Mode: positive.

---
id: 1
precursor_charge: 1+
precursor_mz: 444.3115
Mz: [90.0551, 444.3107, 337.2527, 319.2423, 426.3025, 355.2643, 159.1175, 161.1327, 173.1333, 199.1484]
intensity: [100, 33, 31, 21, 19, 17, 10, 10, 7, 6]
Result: The ion is C27H42NO4+. Confidence 1.00. It comes off at 224 s.
Peak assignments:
- 444.3107 precursor
- 355.2643 C24H35O2+ (C3H7NO2 lost)
- 337.2527 C24H33O+
- 319.2423 C24H31+
- 199.1484 C15H19+
- 173.1333 C13H17+
- 161.1327 C12H17+
- 159.1175 C12H15+
- 90.0551 C3H8NO2+

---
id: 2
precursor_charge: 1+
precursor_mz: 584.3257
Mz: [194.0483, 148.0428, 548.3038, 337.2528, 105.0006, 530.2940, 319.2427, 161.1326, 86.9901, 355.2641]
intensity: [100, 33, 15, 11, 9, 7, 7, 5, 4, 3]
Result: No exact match. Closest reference: Met-bMCA, CSCCC(NC(=O)CCC(C)C1CCC2C3C(O)C(O)C4CC(O)CCC4(C)C3CCC12C)C(=O)O ([M+H]+ 540.3353), shifted by +43.9898 (+CO2). 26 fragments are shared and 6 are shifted. That gives C30H49NO8S ([M+H]+). Suggests a carboxyl group added. The formula is firmer than the structure. It comes off at 271 s.
Peak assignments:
- 548.3038 C30H46NO6S+ (2 H2O lost)
- 530.2940 C30H44NO5S+ (3 H2O lost)
- 355.2641 C24H35O2+
- 337.2528 C24H33O+
- 319.2427 C24H31+
- 194.0483 C6H12NO4S+
- 161.1326 C12H17+
- 148.0428 C5H10NO2S+

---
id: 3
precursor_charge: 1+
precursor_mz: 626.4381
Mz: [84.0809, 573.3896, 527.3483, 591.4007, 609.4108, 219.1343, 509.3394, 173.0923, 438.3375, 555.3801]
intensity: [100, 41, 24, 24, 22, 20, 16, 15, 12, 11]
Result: C33H60N3O8+; most likely C33H56N2O8 as [M+NH4]+. No structure assigned. Confidence 0.96. It comes off at 246 s.
Peak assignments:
- 609.4108 C33H57N2O8+ (NH3 lost)
- 591.4007 C33H55N2O7+ (H2O + NH3 lost)
- 573.3896 C33H53N2O6+ (2 H2O + NH3 lost)
- 555.3801 C33H51N2O5+ (H9NO3 lost)
- 527.3483 C31H47N2O5+ (C2H13NO3 lost)
- 509.3394 C31H45N2O4+
- 219.1343 C9H19N2O4+
- 173.0923 C7H13N2O3+
- 84.0809 C5H10N+

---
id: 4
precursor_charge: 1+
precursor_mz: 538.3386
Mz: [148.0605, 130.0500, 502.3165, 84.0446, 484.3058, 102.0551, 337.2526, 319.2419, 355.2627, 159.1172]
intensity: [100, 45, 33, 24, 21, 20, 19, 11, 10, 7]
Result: C29H48NO8+; most likely C29H47NO8 as [M+H]+. No structure assigned. Likely class: Steroids and steroid derivatives. Confidence 0.96. It comes off at 207 s.
Peak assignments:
- 502.3165 C29H44NO6+ (2 H2O lost)
- 484.3058 C29H42NO5+ (3 H2O lost)
- 355.2627 C24H35O2+
- 159.1172 C12H15+
- 148.0605 C5H10NO4+
- 130.0500 C5H8NO3+
- 102.0551 C4H8NO2+
- 84.0446 C4H6NO+

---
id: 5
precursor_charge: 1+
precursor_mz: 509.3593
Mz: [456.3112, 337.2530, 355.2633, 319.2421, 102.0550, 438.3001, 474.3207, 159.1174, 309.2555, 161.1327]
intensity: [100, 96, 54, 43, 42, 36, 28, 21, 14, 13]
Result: C28H49N2O6+; most likely C28H45NO6 as [M+NH4]+. No structure assigned. Likely class: Steroids and steroid derivatives. Confidence 0.95. It comes off at 232 s.
Peak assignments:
- 474.3207 C28H44NO5+ (H2O + NH3 lost)
- 456.3112 C28H42NO4+ (2 H2O + NH3 lost)
- 438.3001 C28H40NO3+ (H9NO3 lost)
- 161.1327 C12H17+
- 159.1174 C12H15+
- 102.0550 C4H8NO2+
Candidates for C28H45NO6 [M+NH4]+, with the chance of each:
- CC(CCC(=O)NC(CCO)C(=O)O)C1CCC2C3C(=O)CC4CC(O)CCC4(C)C3CCC12C (in silico): 0.06
- 7-oxothreoninolithocholic acid, CC(O)C(NC(=O)CCC(C)C1CCC2C3C(=O)CC4CC(O)CCC4(C)C3CCC12C)C(=O)O: 0.05
- CC(CCC(=O)NC1CCOC1=O)C1CCC2C3C(O)C(O)C4CC(O)CCC4(C)C3CCC12C (in silico): 0.04
- something else: 0.85

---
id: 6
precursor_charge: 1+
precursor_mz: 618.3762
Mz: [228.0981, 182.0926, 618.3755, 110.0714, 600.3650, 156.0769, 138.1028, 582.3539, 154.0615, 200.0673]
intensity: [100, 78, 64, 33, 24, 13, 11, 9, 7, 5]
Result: Tentative composition C33H52N3O8+. Confidence 0.54. It comes off at 234 s.
Peak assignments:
- 618.3755 precursor
- 600.3650 C33H50N3O7+ (H2O lost)
- 582.3539 C33H48N3O6+ (2 H2O lost)
- 228.0981 C9H14N3O4+
- 200.0673 C7H10N3O4+
- 182.0926 C8H12N3O2+
- 156.0769 C6H10N3O2+
- 154.0615 C6H8N3O2+
- 138.1028 C7H12N3+
- 110.0714 C5H8N3+

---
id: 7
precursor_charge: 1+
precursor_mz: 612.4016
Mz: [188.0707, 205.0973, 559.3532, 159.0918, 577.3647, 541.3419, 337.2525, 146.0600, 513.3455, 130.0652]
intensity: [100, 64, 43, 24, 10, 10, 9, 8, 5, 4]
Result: C35H54N3O6+; most likely C35H50N2O6 as [M+NH4]+. No structure assigned. Likely class: Steroids and steroid derivatives. Confidence 0.99. It comes off at 273 s.
Peak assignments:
- 577.3647 C35H49N2O5+ (H2O + NH3 lost)
- 559.3532 C35H47N2O4+ (2 H2O + NH3 lost)
- 541.3419 C35H45N2O3+ (H9NO3 lost)
- 337.2525 C24H33O+
- 205.0973 C11H13N2O2+
- 188.0707 C11H10NO2+
- 159.0918 C10H11N2+
- 146.0600 C9H8NO+
Candidates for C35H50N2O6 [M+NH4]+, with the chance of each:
- Trp-CA, CC(CCC(=O)NC(Cc1c[nH]c2ccccc12)C(=O)O)C1CCC2C3C(O)CC4CC(O)CCC4(C)C3CC(O)C12C: 0.22
- Trp-bMCA, CC(CCC(=O)NC(Cc1c[nH]c2ccccc12)C(=O)O)C1CCC2C3C(O)C(O)C4CC(O)CCC4(C)C3CCC12C (in silico): 0.13
- something else: 0.65

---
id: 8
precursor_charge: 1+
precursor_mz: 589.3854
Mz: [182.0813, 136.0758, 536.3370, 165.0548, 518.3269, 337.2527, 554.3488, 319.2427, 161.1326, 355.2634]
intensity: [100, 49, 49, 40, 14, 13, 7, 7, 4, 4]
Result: C33H53N2O7+; most likely C33H49NO7 as [M+NH4]+. No structure assigned. Likely class: Steroids and steroid derivatives. Confidence 0.98. It comes off at 236 s.
Peak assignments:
- 554.3488 C33H48NO6+ (H2O + NH3 lost)
- 536.3370 C33H46NO5+ (2 H2O + NH3 lost)
- 518.3269 C33H44NO4+ (H9NO3 lost)
- 355.2634 C24H35O2+
- 337.2527 C24H33O+
- 319.2427 C24H31+
- 182.0813 C9H12NO3+
- 165.0548 C9H9O3+
- 161.1326 C12H17+
- 136.0758 C8H10NO+
Candidates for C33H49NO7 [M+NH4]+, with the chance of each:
- Tyr-aMCA, CC(CCC(=O)NC(Cc1ccc(O)cc1)C(=O)O)C1CCC2C3C(O)C(O)C4CC(O)CCC4(C)C3CCC12C (in silico): 0.13
- something else: 0.87

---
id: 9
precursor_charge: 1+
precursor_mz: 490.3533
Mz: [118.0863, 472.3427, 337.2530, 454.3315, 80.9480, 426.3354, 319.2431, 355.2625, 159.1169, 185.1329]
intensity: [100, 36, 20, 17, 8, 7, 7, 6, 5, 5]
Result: The ion is C29H48NO5+. Likely class: Steroids and steroid derivatives. Confidence 1.00. It comes off at 256 s.
Peak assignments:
- 472.3427 C29H46NO4+ (H2O lost)
- 454.3315 C29H44NO3+ (2 H2O lost)
- 355.2625 C24H35O2+
- 185.1329 C14H17+
- 159.1169 C12H15+
- 118.0863 C5H12NO2+

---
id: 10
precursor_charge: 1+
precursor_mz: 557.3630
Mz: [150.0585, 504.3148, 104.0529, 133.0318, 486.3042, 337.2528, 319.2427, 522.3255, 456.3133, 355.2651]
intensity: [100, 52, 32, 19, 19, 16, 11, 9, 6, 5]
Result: C29H53N2O6S+; most likely C29H49NO6S as [M+NH4]+. No structure assigned. Likely class: Steroids and steroid derivatives. Confidence 0.98. It comes off at 252 s.
Peak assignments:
- 522.3255 C29H48NO5S+ (H2O + NH3 lost)
- 504.3148 C29H46NO4S+ (2 H2O + NH3 lost)
- 486.3042 C29H44NO3S+ (H9NO3 lost)
- 456.3133 C25H46NO4S+
- 337.2528 C16H37N2O3S+
- 319.2427 C16H35N2O2S+
- 150.0585 C5H12NO2S+
- 133.0318 C5H9O2S+
- 104.0529 C4H10NS+
Candidates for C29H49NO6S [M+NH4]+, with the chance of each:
- Met-bMCA, CSCCC(NC(=O)CCC(C)C1CCC2C3C(O)C(O)C4CC(O)CCC4(C)C3CCC12C)C(=O)O (in silico): 0.18
- something else: 0.82

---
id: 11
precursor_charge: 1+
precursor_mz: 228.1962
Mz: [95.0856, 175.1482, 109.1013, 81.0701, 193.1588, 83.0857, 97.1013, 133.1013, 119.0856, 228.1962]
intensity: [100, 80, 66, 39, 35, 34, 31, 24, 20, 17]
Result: The ion is C13H26NO2+. Confidence 1.00. It comes off at 252 s.
Peak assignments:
- 228.1962 precursor
- 193.1588 C13H21O+ (H2O + NH3 lost)
- 175.1482 C13H19+ (2 H2O + NH3 lost)
- 133.1013 C10H13+ (C3H13NO2 lost)
- 119.0856 C9H11+
- 109.1013 C8H13+
- 97.1013 C7H13+
- 95.0856 C7H11+
- 83.0857 C6H11+
- 81.0701 C6H9+

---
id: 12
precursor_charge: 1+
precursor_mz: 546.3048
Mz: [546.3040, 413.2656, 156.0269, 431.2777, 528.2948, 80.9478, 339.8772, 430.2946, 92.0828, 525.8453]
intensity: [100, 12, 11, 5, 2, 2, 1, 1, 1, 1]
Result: Asp-CA, CC(CCC(=O)NC(CC(=O)O)C(=O)O)C1CCC2C3C(O)CC4CC(O)CCC4(C)C3CC(O)C12C or a close isomer (C28H45NO8, [M+Na]+). Likely class: Steroids and steroid derivatives. Confidence 0.97. It comes off at 206 s.
Peak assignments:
- 546.3040 precursor
- 528.2948 C28H43NNaO7+ (H2O lost)
- 431.2777 C24H40NaO5+
- 413.2656 C24H38NaO4+
- 156.0269 C4H7NNaO4+

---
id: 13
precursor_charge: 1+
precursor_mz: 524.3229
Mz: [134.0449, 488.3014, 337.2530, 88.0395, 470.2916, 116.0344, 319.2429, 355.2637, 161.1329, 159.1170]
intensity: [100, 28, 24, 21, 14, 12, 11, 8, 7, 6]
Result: C28H46NO8+; most likely C28H45NO8 as [M+H]+. No structure assigned. Confidence 0.98. It comes off at 205 s.
Peak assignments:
- 488.3014 C28H42NO6+ (2 H2O lost)
- 470.2916 C28H40NO5+ (3 H2O lost)
- 355.2637 C24H35O2+
- 161.1329 C12H17+
- 159.1170 C12H15+
- 134.0449 C4H8NO4+
- 116.0344 C4H6NO3+
- 88.0395 C3H6NO2+

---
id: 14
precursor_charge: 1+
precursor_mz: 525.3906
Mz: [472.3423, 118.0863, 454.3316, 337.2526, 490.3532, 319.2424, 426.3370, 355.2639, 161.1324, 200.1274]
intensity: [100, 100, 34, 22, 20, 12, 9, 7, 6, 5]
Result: C29H53N2O6+; most likely C29H49NO6 as [M+NH4]+. No structure assigned. Likely class: Steroids and steroid derivatives. Confidence 0.99. It comes off at 254 s.
Peak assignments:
- 490.3532 C29H48NO5+ (H2O + NH3 lost)
- 472.3423 C29H46NO4+ (2 H2O + NH3 lost)
- 454.3316 C29H44NO3+ (H9NO3 lost)
- 426.3370 C28H44NO2+ (CH9NO4 lost)
- 200.1274 C10H18NO3+
- 161.1324 C12H17+
- 118.0863 C5H12NO2+
Candidates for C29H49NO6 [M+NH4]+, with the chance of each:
- Val-gMCA, CC(C)C(NC(=O)CCC(C)C1CCC2C3C(O)C(O)C4CC(O)CCC4(C)C3CCC12C)C(=O)O (in silico): 0.19
- something else: 0.81

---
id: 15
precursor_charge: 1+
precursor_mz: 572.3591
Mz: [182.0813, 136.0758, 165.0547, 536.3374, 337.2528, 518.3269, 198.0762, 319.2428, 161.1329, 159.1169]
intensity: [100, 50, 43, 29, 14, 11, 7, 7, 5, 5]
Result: C33H50NO7+; most likely C33H49NO7 as [M+H]+. No structure assigned. Likely class: Steroids and steroid derivatives. Confidence 0.99. It comes off at 240 s.
Peak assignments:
- 536.3374 C33H46NO5+ (2 H2O lost)
- 518.3269 C33H44NO4+ (3 H2O lost)
- 337.2528 C24H33O+
- 319.2428 C24H31+
- 198.0762 C9H12NO4+
- 182.0813 C9H12NO3+
- 165.0547 C9H9O3+
- 161.1329 C12H17+
- 159.1169 C12H15+
- 136.0758 C8H10NO+

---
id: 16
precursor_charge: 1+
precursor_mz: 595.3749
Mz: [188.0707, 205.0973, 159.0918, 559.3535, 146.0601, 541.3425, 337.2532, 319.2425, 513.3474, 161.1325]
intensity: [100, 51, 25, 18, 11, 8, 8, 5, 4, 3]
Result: C35H51N2O6+; most likely C35H50N2O6 as [M+H]+. No structure assigned. Confidence 1.00. It comes off at 272 s.
Peak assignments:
- 559.3535 C35H47N2O4+ (2 H2O lost)
- 541.3425 C35H45N2O3+ (3 H2O lost)
- 337.2532 C24H33O+
- 319.2425 C24H31+
- 205.0973 C11H13N2O2+
- 188.0707 C11H10NO2+
- 159.0918 C10H11N2+
- 146.0601 C9H8NO+

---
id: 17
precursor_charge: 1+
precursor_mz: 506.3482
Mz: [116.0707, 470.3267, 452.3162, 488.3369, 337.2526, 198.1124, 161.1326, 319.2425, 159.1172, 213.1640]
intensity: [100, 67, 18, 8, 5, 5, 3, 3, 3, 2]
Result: Level 2: Pro-gMCA | C29H47NO6 | [M+H]+ | CC(CCC(=O)N1CCCC1C(=O)O)C1CCC2C3C(O)C(O)C4CC(O)CCC4(C)C3CCC12C. It comes off at 248 s.
Peak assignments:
- 488.3369 C29H46NO5+ (H2O lost)
- 470.3267 C29H44NO4+ (2 H2O lost)
- 452.3162 C29H42NO3+ (3 H2O lost)
- 213.1640 C16H21+
- 198.1124 C10H16NO3+ (*C(C)CCC(=O)N1CCCC1C(=O)O)
- 161.1326 C12H17+
- 159.1172 C12H15+
- 116.0707 C5H10NO2+ (*N1CCCC1C(=O)O)

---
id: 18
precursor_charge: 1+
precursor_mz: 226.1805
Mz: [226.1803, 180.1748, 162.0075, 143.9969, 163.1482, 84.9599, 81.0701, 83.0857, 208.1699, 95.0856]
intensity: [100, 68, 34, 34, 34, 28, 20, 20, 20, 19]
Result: The ion is C13H24NO2+. Confidence 1.00. It comes off at 220 s.
Peak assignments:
- 226.1803 precursor
- 208.1699 C13H22NO+ (H2O lost)
- 180.1748 C12H22N+ (CH2O2 lost)
- 163.1482 C12H19+ (CH5NO2 lost)
- 95.0856 C7H11+
- 83.0857 C6H11+
- 81.0701 C6H9+
Candidates, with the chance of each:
- 13-amino-13-oxotridecanoic acid, NC(=O)CCCCCCCCCCCC(=O)O as [M+H-H2O]+ (in silico): 0.07
- 12-cyanododecanoic acid, N#CCCCCCCCCCCCC(=O)O as [M+H]+: 0.04
- something else: 0.89

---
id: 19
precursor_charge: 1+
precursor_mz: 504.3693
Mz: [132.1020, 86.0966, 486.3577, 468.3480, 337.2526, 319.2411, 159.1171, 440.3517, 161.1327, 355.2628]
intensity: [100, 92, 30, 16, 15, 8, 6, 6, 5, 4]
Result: C30H50NO5+; most likely C30H49NO5 as [M+H]+. No structure assigned. Likely class: Steroids and steroid derivatives. Confidence 0.97. It comes off at 271 s.
Peak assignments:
- 486.3577 C30H48NO4+ (H2O lost)
- 468.3480 C30H46NO3+ (2 H2O lost)
- 440.3517 C29H46NO2+ (CH2O2 + H2O lost)
- 355.2628 C24H35O2+
- 161.1327 C12H17+
- 159.1171 C12H15+
- 132.1020 C6H14NO2+
- 86.0966 C5H12N+
Candidates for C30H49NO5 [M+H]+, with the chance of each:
- 7-oxoisoleucinolithocholic acid, CCC(C)C(NC(=O)CCC(C)C1CCC2C3C(=O)CC4CC(O)CCC4(C)C3CCC12C)C(=O)O: 0.24
- 7-oxoleucinolithocholic acid, CC(C)CC(NC(=O)CCC(C)C1CCC2C3C(=O)CC4CC(O)CCC4(C)C3CCC12C)C(=O)O: 0.15
- something else: 0.61

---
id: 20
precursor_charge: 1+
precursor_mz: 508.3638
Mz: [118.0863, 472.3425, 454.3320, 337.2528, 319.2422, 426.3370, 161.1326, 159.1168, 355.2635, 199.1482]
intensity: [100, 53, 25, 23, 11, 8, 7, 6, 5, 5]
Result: C29H50NO6+; most likely C29H49NO6 as [M+H]+. No structure assigned. Likely class: Steroids and steroid derivatives. Confidence 0.94. It comes off at 253 s.
Peak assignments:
- 472.3425 C29H46NO4+ (2 H2O lost)
- 454.3320 C29H44NO3+ (3 H2O lost)
- 426.3370 C28H44NO2+ (CH6O4 lost)
- 199.1482 C15H19+
- 161.1326 C12H17+
- 159.1168 C12H15+
- 118.0863 C5H12NO2+

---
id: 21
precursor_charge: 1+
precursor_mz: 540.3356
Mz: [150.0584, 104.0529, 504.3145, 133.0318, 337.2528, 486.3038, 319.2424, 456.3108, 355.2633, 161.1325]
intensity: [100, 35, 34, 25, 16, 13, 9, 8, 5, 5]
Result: C29H50NO6S+; most likely C29H49NO6S as [M+H]+. No structure assigned. Likely class: Steroids and steroid derivatives. Confidence 0.98. It comes off at 257 s.
Peak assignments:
- 504.3145 C29H46NO4S+ (2 H2O lost)
- 486.3038 C29H44NO3S+ (3 H2O lost)
- 456.3108 C28H42NO4+ (CH8O2S lost)
- 355.2633 C24H35O2+
- 161.1325 C12H17+
- 150.0584 C5H12NO2S+
- 133.0318 C5H9O2S+
- 104.0529 C4H10NS+

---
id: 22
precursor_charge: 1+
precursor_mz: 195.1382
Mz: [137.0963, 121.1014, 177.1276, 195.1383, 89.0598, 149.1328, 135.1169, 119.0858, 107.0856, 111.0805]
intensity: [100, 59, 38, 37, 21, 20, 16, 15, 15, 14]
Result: The ion is C12H19O2+. Confidence 1.00. It comes off at 205 s.
Peak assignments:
- 195.1383 precursor
- 177.1276 C12H17O+ (H2O lost)
- 149.1328 C11H17+ (CH2O2 lost)
- 137.0963 C9H13O+ (C3H6O lost)
- 135.1169 C10H15+ (C2H4O2 lost)
- 121.1014 C9H13+ (C3H6O2 lost)
- 119.0858 C9H11+ (C3H8O2 lost)
- 111.0805 C7H11O+ (C5H8O lost)
- 107.0856 C8H11+ (C4H8O2 lost)

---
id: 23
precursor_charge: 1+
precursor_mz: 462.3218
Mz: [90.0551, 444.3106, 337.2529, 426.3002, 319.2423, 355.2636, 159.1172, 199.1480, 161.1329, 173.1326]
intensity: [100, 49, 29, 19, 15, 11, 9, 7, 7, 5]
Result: The ion is C27H44NO5+. Confidence 1.00. It comes off at 224 s.
Peak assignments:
- 444.3106 C27H42NO4+ (H2O lost)
- 426.3002 C27H40NO3+ (2 H2O lost)
- 355.2636 C24H35O2+
- 337.2529 C24H33O+
- 319.2423 C24H31+
- 199.1480 C15H19+
- 173.1326 C13H17+
- 161.1329 C12H17+
- 159.1172 C12H15+
- 90.0551 C3H8NO2+

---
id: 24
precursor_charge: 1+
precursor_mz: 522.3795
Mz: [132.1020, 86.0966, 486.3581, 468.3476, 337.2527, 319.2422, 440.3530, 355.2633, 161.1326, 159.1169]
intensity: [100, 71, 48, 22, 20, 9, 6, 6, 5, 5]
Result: C30H52NO6+; most likely C30H51NO6 as [M+H]+. No structure assigned. Likely class: Steroids and steroid derivatives. Confidence 0.94. It comes off at 274 s.
Peak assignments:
- 486.3581 C30H48NO4+ (2 H2O lost)
- 468.3476 C30H46NO3+ (3 H2O lost)
- 440.3530 C29H46NO2+ (CH6O4 lost)
- 161.1326 C12H17+
- 159.1169 C12H15+
- 132.1020 C6H14NO2+
- 86.0966 C5H12N+
Candidates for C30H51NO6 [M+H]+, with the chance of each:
- CC(C)CC(NC(=O)CCC(C)C1CCC2C3C(O)C(O)C4CC(O)CCC4(C)C3CCC12C)C(=O)O (in silico): 0.20
- Ile/Leu-gMCA, CCC(C)C(NC(=O)CCC(C)C1CCC2C3C(O)C(O)C4CC(O)CCC4(C)C3CCC12C)C(=O)O (in silico): 0.03
- something else: 0.77

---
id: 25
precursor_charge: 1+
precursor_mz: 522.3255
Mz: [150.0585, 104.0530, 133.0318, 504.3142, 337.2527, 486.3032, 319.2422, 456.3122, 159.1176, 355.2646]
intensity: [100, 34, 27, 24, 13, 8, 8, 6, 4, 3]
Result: C29H48NO5S+; most likely C29H47NO5S as [M+H]+. No structure assigned. Likely class: Steroids and steroid derivatives. Confidence 0.83. It comes off at 252 s.
Peak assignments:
- 504.3142 C29H46NO4S+ (H2O lost)
- 486.3032 C29H44NO3S+ (2 H2O lost)
- 456.3122 C28H42NO4+ (CH6OS lost)
- 337.2527 C24H33O+
- 159.1176 C12H15+
- 150.0585 C5H12NO2S+
- 133.0318 C5H9O2S+
- 104.0530 C4H10NS+
Candidates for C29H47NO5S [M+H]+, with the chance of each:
- 7-oxomethioninolithocholic acid, CSCCC(NC(=O)CCC(C)C1CCC2C3C(=O)CC4CC(O)CCC4(C)C3CCC12C)C(=O)O: 0.24
- something else: 0.76

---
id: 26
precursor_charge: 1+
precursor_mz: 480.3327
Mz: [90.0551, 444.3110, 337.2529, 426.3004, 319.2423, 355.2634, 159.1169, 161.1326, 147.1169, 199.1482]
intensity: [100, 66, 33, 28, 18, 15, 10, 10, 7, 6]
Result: Ala-CA, CC(NC(=O)CCC(C)C1CCC2C3C(O)CC4CC(O)CCC4(C)C3CC(O)C12C)C(=O)O or a close isomer (C27H45NO6, [M+H]+). Likely class: Steroids and steroid derivatives. Confidence 0.92. It comes off at 223 s.
Peak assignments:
- 444.3110 C27H42NO4+ (2 H2O lost)
- 426.3004 C27H40NO3+ (3 H2O lost)
- 355.2634 C24H35O2+
- 337.2529 C24H33O+
- 319.2423 C24H31+
- 199.1482 C15H19+
- 161.1326 C12H17+
- 159.1169 C12H15+
- 147.1169 C11H15+
- 90.0551 C3H8NO2+
Candidates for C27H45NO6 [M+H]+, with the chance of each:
- Ala-CA, CC(NC(=O)CCC(C)C1CCC2C3C(O)CC4CC(O)CCC4(C)C3CC(O)C12C)C(=O)O: 0.17
- CC(CCC(=O)NCCC(=O)O)C1CCC2C3C(O)CC4CC(O)CCC4(C)C3CC(O)C12C: 0.03
- something else: 0.80

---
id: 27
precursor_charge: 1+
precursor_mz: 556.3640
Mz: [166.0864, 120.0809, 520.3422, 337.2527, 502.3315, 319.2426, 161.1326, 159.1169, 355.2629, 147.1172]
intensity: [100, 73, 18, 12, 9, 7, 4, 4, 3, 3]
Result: Phe-CA, CC(CCC(=O)NC(Cc1ccccc1)C(=O)O)C1CCC2C3C(O)CC4CC(O)CCC4(C)C3CC(O)C12C or a close isomer (C33H49NO6, [M+H]+). Likely class: Steroids and steroid derivatives. Confidence 0.94. It comes off at 277 s.
Peak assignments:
- 520.3422 C33H46NO4+ (2 H2O lost)
- 502.3315 C33H44NO3+ (3 H2O lost)
- 337.2527 C24H33O+
- 319.2426 C24H31+
- 166.0864 C9H12NO2+
- 120.0809 C8H10N+

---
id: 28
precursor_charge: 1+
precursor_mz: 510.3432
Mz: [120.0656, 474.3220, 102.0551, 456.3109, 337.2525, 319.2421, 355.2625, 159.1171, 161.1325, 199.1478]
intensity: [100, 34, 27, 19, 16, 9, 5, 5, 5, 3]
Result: C28H48NO7+; most likely C28H47NO7 as [M+H]+. No structure assigned. Likely class: Steroids and steroid derivatives. Confidence 0.96. It comes off at 208 s.
Peak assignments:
- 474.3220 C28H44NO5+ (2 H2O lost)
- 456.3109 C28H42NO4+ (3 H2O lost)
- 161.1325 C12H17+
- 159.1171 C12H15+
- 120.0656 C4H10NO3+
- 102.0551 C4H8NO2+
Candidates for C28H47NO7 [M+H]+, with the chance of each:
- Thr-bMCA, CC(O)C(NC(=O)CCC(C)C1CCC2C3C(O)C(O)C4CC(O)CCC4(C)C3CCC12C)C(=O)O (in silico): 0.04
- Thr-CA, CC(O)C(NC(=O)CCC(C)C1CCC2C3C(O)CC4CC(O)CCC4(C)C3CC(O)C12C)C(=O)O: 0.03
- CC(CCC(=O)NC(CCO)C(=O)O)C1CCC2C3C(O)C(O)C4CC(O)CCC4(C)C3CCC12C (in silico): 0.03
- something else: 0.90

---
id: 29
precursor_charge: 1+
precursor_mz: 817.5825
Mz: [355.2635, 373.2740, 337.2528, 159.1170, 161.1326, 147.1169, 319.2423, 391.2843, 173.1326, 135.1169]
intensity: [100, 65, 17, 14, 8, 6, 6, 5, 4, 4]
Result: The ion is C48H81O10+. Likely class: Steroids and steroid derivatives. Confidence 1.00. It comes off at 255 s.
Peak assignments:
- 391.2843 C24H39O4+
- 373.2740 C24H37O3+
- 355.2635 C24H35O2+
- 337.2528 C24H33O+
- 319.2423 C24H31+
- 173.1326 C13H17+
- 161.1326 C12H17+
- 159.1170 C12H15+
- 147.1169 C11H15+
Candidates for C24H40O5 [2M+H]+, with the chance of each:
- Muricholic acid, CC(CCC(=O)O)C1CCC2C3C(O)C(O)C4CC(O)CCC4(C)C3CCC12C: 0.30
- something else: 0.70

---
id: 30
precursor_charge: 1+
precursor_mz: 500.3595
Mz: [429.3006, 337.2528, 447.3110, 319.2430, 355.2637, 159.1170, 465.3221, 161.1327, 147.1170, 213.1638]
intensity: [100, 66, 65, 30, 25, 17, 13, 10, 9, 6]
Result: C27H50NO7+; most likely C27H46O7 as [M+NH4]+. No structure assigned. Confidence 0.93. It comes off at 233 s.
Peak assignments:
- 465.3221 C27H45O6+ (H2O + NH3 lost)
- 447.3110 C27H43O5+ (2 H2O + NH3 lost)
- 429.3006 C27H41O4+ (H9NO3 lost)
- 355.2637 C24H35O2+
- 337.2528 C24H33O+
- 213.1638 C16H21+
- 161.1327 C12H17+
- 159.1170 C12H15+
- 147.1170 C11H15+
Candidates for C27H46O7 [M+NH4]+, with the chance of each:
- CC(CCC(=O)OCC(O)CO)C1CCC2C3C(O)CC4CC(O)CCC4(C)C3CC(O)C12C (in silico): 0.09
- CC(CCC(=O)OC(CO)CO)C1CCC2C3C(O)CC4CC(O)CCC4(C)C3CC(O)C12C (in silico): 0.03
- something else: 0.88

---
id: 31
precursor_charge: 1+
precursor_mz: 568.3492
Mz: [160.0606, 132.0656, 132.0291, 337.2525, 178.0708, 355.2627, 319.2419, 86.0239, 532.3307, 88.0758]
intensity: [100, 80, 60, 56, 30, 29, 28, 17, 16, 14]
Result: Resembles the [M+H]+ spectrum of Glu-aMCA (CC(CCC(=O)NC(CCC(=O)O)C(=O)O)C1CCC2C3C(O)C(O)C4CC(O)CCC4(C)C3CCC12C, m/z 538.3374); the precursor differs by +CH2O. (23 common, 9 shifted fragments) Ion C30H50NO9+, neutral C30H49NO9. Treat the relationship as a lead only. It comes off at 277 s.
Peak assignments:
- 355.2627 C24H35O2+
- 178.0708 C6H12NO5+
- 160.0606 C6H10NO4+
- 132.0656 C5H10NO3+

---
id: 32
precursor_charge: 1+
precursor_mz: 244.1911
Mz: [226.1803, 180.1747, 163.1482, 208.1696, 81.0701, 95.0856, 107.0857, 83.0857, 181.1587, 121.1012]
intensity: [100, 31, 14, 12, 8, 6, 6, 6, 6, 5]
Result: C13H26NO3+; most likely C13H25NO3 as [M+H]+. No structure assigned. Likely class: Fatty Acyls. Confidence 0.99. It comes off at 220 s.
Peak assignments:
- 226.1803 C13H24NO2+ (H2O lost)
- 208.1696 C13H22NO+ (2 H2O lost)
- 181.1587 C12H21O+ (CH5NO2 lost)
- 180.1747 C12H22N+ (CH2O2 + H2O lost)
- 163.1482 C12H19+ (CH7NO3 lost)
- 121.1012 C9H13+
- 107.0857 C8H11+
- 95.0856 C7H11+
- 83.0857 C6H11+
- 81.0701 C6H9+
Candidates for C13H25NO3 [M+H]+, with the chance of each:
- 13-amino-13-oxotridecanoic acid, NC(=O)CCCCCCCCCCCC(=O)O (in silico): 0.21
- something else: 0.79

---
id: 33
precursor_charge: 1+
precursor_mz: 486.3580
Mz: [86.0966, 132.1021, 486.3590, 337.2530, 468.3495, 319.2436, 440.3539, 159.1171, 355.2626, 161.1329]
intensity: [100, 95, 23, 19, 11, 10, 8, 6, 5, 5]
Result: The ion is C30H48NO4+. Likely class: Steroids and steroid derivatives. Confidence 0.99. It comes off at 271 s.
Peak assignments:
- 486.3590 precursor
- 440.3539 C29H46NO2+ (CH2O2 lost)
- 355.2626 C24H35O2+
- 337.2530 C24H33O+
- 161.1329 C12H17+
- 159.1171 C12H15+
- 132.1021 C6H14NO2+
- 86.0966 C5H12N+

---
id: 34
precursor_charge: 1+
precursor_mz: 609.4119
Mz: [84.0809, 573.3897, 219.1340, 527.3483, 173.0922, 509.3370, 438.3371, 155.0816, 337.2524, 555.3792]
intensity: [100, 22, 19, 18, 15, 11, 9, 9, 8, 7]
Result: The ion is C33H57N2O8+. Confidence 0.99. It comes off at 244 s.
Peak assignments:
- 573.3897 C33H53N2O6+ (2 H2O lost)
- 555.3792 C33H51N2O5+ (3 H2O lost)
- 527.3483 C31H47N2O5+ (C2H10O3 lost)
- 509.3370 C31H45N2O4+
- 219.1340 C9H19N2O4+
- 173.0922 C7H13N2O3+
- 155.0816 C7H11N2O2+
- 84.0809 C5H10N+

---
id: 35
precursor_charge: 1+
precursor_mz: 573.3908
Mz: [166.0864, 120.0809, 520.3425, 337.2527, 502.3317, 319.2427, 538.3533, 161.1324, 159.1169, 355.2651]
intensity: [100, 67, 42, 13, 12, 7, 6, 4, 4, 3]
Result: C33H53N2O6+; most likely C33H49NO6 as [M+NH4]+. No structure assigned. Likely class: Steroids and steroid derivatives. Confidence 0.97. It comes off at 277 s.
Peak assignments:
- 538.3533 C33H48NO5+ (H2O + NH3 lost)
- 520.3425 C33H46NO4+ (2 H2O + NH3 lost)
- 502.3317 C33H44NO3+ (H9NO3 lost)
- 337.2527 C24H33O+
- 319.2427 C24H31+
- 166.0864 C9H12NO2+
- 161.1324 C12H17+
- 159.1169 C12H15+
- 120.0809 C8H10N+
Candidates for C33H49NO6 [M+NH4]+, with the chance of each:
- Phe-CA, CC(CCC(=O)NC(Cc1ccccc1)C(=O)O)C1CCC2C3C(O)CC4CC(O)CCC4(C)C3CC(O)C12C: 0.20
- Phe-gMCA, CC(CCC(=O)NC(Cc1ccccc1)C(=O)O)C1CCC2C3C(O)C(O)C4CC(O)CCC4(C)C3CCC12C (in silico): 0.16
- something else: 0.64

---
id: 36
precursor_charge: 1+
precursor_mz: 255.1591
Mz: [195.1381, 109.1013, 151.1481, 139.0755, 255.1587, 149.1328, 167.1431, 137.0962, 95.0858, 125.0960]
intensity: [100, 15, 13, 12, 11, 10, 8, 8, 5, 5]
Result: The ion is C14H23O4+. Confidence 0.99. It comes off at 255 s.
Peak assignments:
- 255.1587 precursor
- 195.1381 C12H19O2+ (C2H4O2 lost)
- 167.1431 C11H19O+ (C3H4O3 lost)
- 151.1481 C11H19+
- 149.1328 C11H17+
- 139.0755 C8H11O2+
- 137.0962 C9H13O+
- 125.0960 C8H13O+
- 109.1013 C8H13+
- 95.0858 C7H11+

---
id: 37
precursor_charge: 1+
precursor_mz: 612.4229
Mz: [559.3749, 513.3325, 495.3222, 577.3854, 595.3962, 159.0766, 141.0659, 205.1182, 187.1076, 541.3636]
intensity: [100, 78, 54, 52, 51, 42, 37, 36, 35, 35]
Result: The ion is C32H58N3O8+. Likely class: Steroids and steroid derivatives. Confidence 0.97. It comes off at 236 s.
Peak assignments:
- 595.3962 C32H55N2O8+ (NH3 lost)
- 577.3854 C32H53N2O7+ (H2O + NH3 lost)
- 559.3749 C32H51N2O6+ (2 H2O + NH3 lost)
- 541.3636 C32H49N2O5+ (H9NO3 lost)
- 513.3325 C30H45N2O5+ (C2H13NO3 lost)
- 495.3222 C30H43N2O4+
- 205.1182 C8H17N2O4+
- 187.1076 C8H15N2O3+
- 159.0766 C6H11N2O3+
- 141.0659 C6H9N2O2+

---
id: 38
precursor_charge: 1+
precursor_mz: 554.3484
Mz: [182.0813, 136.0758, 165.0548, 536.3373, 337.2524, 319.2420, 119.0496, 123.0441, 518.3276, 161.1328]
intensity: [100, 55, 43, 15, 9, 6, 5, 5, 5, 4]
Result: C33H48NO6+; most likely C33H47NO6 as [M+H]+. No structure assigned. Likely class: Steroids and steroid derivatives. Confidence 0.94. It comes off at 236 s.
Peak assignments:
- 536.3373 C33H46NO5+ (H2O lost)
- 518.3276 C33H44NO4+ (2 H2O lost)
- 337.2524 C24H33O+
- 319.2420 C24H31+
- 182.0813 C9H12NO3+
- 165.0548 C9H9O3+
- 136.0758 C8H10NO+
- 123.0441 C7H7O2+
- 119.0496 C8H7O+
Candidates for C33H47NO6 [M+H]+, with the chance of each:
- 7-oxotyrosinolithocholic acid, CC(CCC(=O)NC(Cc1ccc(O)cc1)C(=O)O)C1CCC2C3C(=O)CC4CC(O)CCC4(C)C3CCC12C: 0.45
- CC(CCC(=O)NC(Cc1ccc(O)cc1)C(=O)O)C1CCC2C3CC(=O)C4CC(O)CCC4(C)C3CCC12C (in silico): 0.06
- something else: 0.49

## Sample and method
Acquired on: Q Exactive
This injection: method: Q Exactive, positive mode LC-MS/MS; run type: standard; material: synthetic conjugated bile acid mixture (bile acids CA, CDCA, DCA, HDCA, UDCA, aMCA, bMCA, gMCA with amino acids)
Project: Synthetic Conjugated Bile Acid Mixtures qexactive
Accession: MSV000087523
